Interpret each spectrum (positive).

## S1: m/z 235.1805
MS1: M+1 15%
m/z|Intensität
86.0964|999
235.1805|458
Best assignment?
C14H23N2O+; most likely C14H22N2O as [M+H]+. No structure assigned. (p = 0.92). Eluted at 23.6 min. Energy setting: 35.
Annotated peaks: m/z 86.0964 C5H12N+; m/z 235.1805 C14H23N2O+ (precursor)

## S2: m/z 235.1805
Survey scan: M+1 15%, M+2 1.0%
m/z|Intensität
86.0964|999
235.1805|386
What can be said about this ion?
C14H23N2O+; most likely C14H22N2O as [M+H]+. No structure assigned. (p = 0.92). Eluted at 24.7 min. Energy setting: 35.
Annotated peaks: m/z 86.0964 C5H12N+; m/z 235.1805 C14H23N2O+ (precursor)

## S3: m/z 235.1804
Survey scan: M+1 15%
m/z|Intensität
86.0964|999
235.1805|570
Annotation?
C14H23N2O+; most likely C14H22N2O as [M+H]+. No structure assigned. (p = 0.92). Eluted at 24.8 min. Energy setting: 35.
Annotated peaks: m/z 86.0964 C5H12N+; m/z 235.1805 C14H23N2O+ (precursor)

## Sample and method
Study organism: Synechocystis sp. PCC 6803
Instrument: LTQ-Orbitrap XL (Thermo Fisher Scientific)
Run details: strain: PCC 6803; organism: Synechocystis sp. PCC 6803
Data set: Synechocystis sp. metabolite analysis
